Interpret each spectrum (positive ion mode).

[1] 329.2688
{"peaks": {"329.269": [100.0, "C19H37O4+ (precursor)"], "311.257": [86.9, "C19H35O3+ loss of H2O"], "237.220": [68.6, "C16H29O+ loss of C3H8O3"], "219.209": [45.1, "C16H27+"], "255.231": [19.2, "C16H31O2+ loss of C3H6O2"], "121.101": [16.3, "C9H13+"], "135.117": [15.4, "C10H15+"], "149.131": [8.3, "C11H17+"], "81.070": [7.1, "C6H9+"], "95.085": [6.4, "C7H11+"], "83.086": [5.7, "C6H11+"], "123.117": [5.5, "C9H15+"], "67.056": 4.8, "69.071": 4.8, "163.148": [4.7, "C12H19+"], "137.130": 4.4, "107.085": [4.3, "C8H11+"], "93.069": 3.7, "109.101": 3.4, "79.054": 3.2, "55.058": 3.2, "97.100": 2.8}}
ID: The ion is C19H37O4+. (p = 1.00). RT = 1.9 min

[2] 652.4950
{"peaks": {"652.501": [100.0, "C34H70NO10+ (precursor)"], "309.277": [55.1, "C20H37O2+"], "279.159": [29.9, "C16H23O4+"], "635.472": [14.8, "C34H67O10+ loss of NH3"], "149.023": [9.0, "C8H5O3+"], "205.086": [8.8, "C12H13O3+"], "374.328": [3.0, "C21H44NO4+"], "357.300": [2.6, "C21H41O4+"], "296.184": 1.8}}
ID: Likely formula C34H66O10 ([M+NH4]+, ion C34H70NO10+). (p = 0.92). RT = 2.9 min.
Candidates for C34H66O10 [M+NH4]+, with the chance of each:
  CCCCCCCCC=CCCCCCCCC(=O)OCCOCCOCCOCCOCCOCCOCCOCCO (46%)
  not listed (54%)

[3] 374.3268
{"peaks": {"339.290": [100.0, "C21H39O3+ loss of H2O + NH3"], "265.253": [70.5, "C18H33O+"], "357.300": [53.0, "C21H41O4+ loss of NH3"], "247.242": [40.2, "C18H31+"], "374.327": [18.1, "C21H44NO4+ (precursor)"], "283.263": [15.3, "C18H35O2+ loss of C3H9NO2"], "135.117": [14.6, "C10H15+"], "121.101": [13.0, "C9H13+"], "149.132": [8.4, "C11H17+"], "95.086": [6.6, "C7H11+"], "81.071": 5.2, "109.101": [5.2, "C8H13+"], "83.087": 5.1, "69.072": 4.6, "163.148": [4.4, "C12H19+"], "97.101": [4.4, "C7H13+"], "151.148": 3.5, "165.163": 3.4, "123.117": 3.3, "67.056": 3.3}}
ID: The ion is C21H44NO4+. Likely class: Glycerolipids. (p = 1.00). RT = 2.7 min

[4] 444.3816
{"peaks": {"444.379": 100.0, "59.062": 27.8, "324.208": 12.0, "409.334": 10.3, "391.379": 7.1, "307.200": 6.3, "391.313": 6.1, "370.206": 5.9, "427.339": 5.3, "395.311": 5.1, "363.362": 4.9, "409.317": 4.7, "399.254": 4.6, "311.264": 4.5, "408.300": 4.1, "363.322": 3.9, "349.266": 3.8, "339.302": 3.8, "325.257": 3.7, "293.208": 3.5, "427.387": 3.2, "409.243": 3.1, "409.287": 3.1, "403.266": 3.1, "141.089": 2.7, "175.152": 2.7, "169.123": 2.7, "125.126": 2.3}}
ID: Not annotated. RT = 2.3 min

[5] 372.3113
{"peaks": {"337.274": [100.0, "C21H37O3+ loss of H2O + NH3"], "263.236": [89.8, "C18H31O+"], "355.284": [66.8, "C21H39O4+ loss of NH3"], "245.225": [53.4, "C18H29+"], "372.309": [35.5, "C21H42NO4+ (precursor)"], "95.085": [9.2, "C7H11+"], "81.070": [8.0, "C6H9+"], "161.131": 7.1, "175.147": [6.8, "C13H19+"], "67.055": 6.4, "123.115": 6.3, "109.101": [6.2, "C8H13+"], "163.147": [6.2, "C12H19+"], "121.101": [6.1, "C9H13+"], "133.100": [5.7, "C10H13+"], "165.163": 5.0, "149.132": [4.7, "C11H17+"], "147.116": [4.7, "C11H15+"], "135.116": [4.3, "C10H15+"], "189.163": [4.1, "C14H21+"], "179.178": 3.7, "137.131": 3.5, "151.147": 3.2, "281.245": 3.2}}
ID: The ion is C21H42NO4+. (p = 1.00). RT = 2.2 min

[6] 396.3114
{"peaks": {"379.285": [100.0, "C23H39O4+ loss of NH3"], "287.237": [77.8, "C20H31O+"], "269.227": [50.7, "C20H29+"], "396.311": [44.5, "C23H42NO4+ (precursor)"], "361.273": [28.3, "C23H37O3+ loss of H2O + NH3"], "203.180": [22.4, "C15H23+"], "305.246": [15.0, "C20H33O2+ loss of C3H9NO2"], "185.132": [13.9, "C14H17+"], "133.100": [12.9, "C10H13+"], "245.226": [12.4, "C18H29+"], "171.117": [12.0, "C13H15+"], "131.085": [10.4, "C10H11+"], "119.086": [10.4, "C9H11+"], "189.163": [9.9, "C14H21+"], "121.102": [9.3, "C9H13+"], "175.147": [8.4, "C13H19+"], "147.116": [7.9, "C11H15+"], "259.242": [7.9, "C19H31+"], "199.148": [7.6, "C15H19+"], "157.101": [6.8, "C12H13+"], "145.100": 6.5, "161.132": [6.3, "C12H17+"], "105.070": [6.2, "C8H9+"], "117.069": [5.6, "C9H9+"], "129.070": [5.5, "C10H9+"], "91.055": [5.5, "C7H7+"], "143.084": [5.4, "C11H11+"], "173.132": [5.3, "C13H17+"]}}
ID: The ion is C23H42NO4+. (p = 1.00). RT = 2.1 min

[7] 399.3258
{"peaks": {"399.324": [100.0, "C27H43O2+ (precursor)"], "381.314": [21.3, "C27H41O+ loss of H2O"], "299.166": 4.2, "325.255": 2.8, "199.074": 2.8, "364.329": 2.6, "269.190": [2.4, "C19H25O+"], "299.153": 2.0, "338.965": 1.9, "245.223": 1.8, "161.097": [1.6, "C11H13O+"], "145.105": 1.6, "173.099": 1.4, "382.334": 1.4, "281.223": 1.3, "161.128": 1.2, "155.088": 1.1, "159.109": 1.1, "59.062": 1.0, "133.102": [1.0, "C10H13+"], "135.112": 0.9, "225.160": 0.9, "175.118": 0.8, "121.101": 0.8, "187.115": 0.8, "382.201": 0.7, "169.096": 0.7, "243.174": 0.7}}
ID: The ion is C27H43O2+. (p = 0.97). RT = 2.0 min.
Candidates, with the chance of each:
  Calcitriol, C=C1C(=CC=C2CCCC3(C)C2CCC3C(C)CCCC(C)(C)O)CC(O)CC1O as [M+H-H2O]+ (27%)
  Tacalcitol, C=C1C(=CC=C2CCCC3(C)C2CCC3C(C)CCC(O)C(C)C)CC(O)CC1O as [M+H-H2O]+ (11%)
  9,10-seco-5,7,10(19),22-cholestatetraene-1,3-diol, C=C1C(=CC=C2CCCC3(C)C2CCC3C(C)C=CCC(C)C)CC(O)CC1O as [M+H]+ (9%)
  CC(C)CCCC(C)C1CCC2C3=CC=C4CC(O)C5OC5C4(C)C3CCC21C as [M+H]+ (6%)
  not listed (47%)

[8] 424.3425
{"peaks": {"407.317": [100.0, "C25H43O4+ loss of NH3"], "315.269": [46.9, "C22H35O+"], "424.342": [39.7, "C25H46NO4+ (precursor)"], "297.257": [22.3, "C22H33+"], "389.305": [18.6, "C25H41O3+ loss of H2O + NH3"], "407.408": 10.4, "351.347": 7.7, "203.179": [7.2, "C15H23+"], "217.195": [6.8, "C16H25+"], "333.280": [5.9, "C22H37O2+ loss of C3H9NO2"], "133.100": [5.9, "C10H13+"], "121.101": [5.8, "C9H13+"], "123.117": [5.8, "C9H15+"], "119.086": [5.0, "C9H11+"], "185.132": [4.9, "C14H17+"], "135.117": [4.7, "C10H15+"], "145.101": [4.3, "C11H13+"], "131.085": [4.2, "C10H11+"], "84.082": 4.2, "231.211": 3.9, "171.118": 3.8, "175.149": 3.8, "213.164": 3.6, "105.071": 3.5, "81.071": 3.4, "189.164": 3.4, "285.299": 3.2, "215.180": 3.1}}
ID: The ion is C25H46NO4+. (p = 0.99). RT = 2.8 min

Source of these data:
Organism or sample type: Mus musculus
Method: QTOF positive mode
Treatment: adipocyte conditioned medium, palmitate + oleate
Material: macrophages
Genotype: wild type
Project: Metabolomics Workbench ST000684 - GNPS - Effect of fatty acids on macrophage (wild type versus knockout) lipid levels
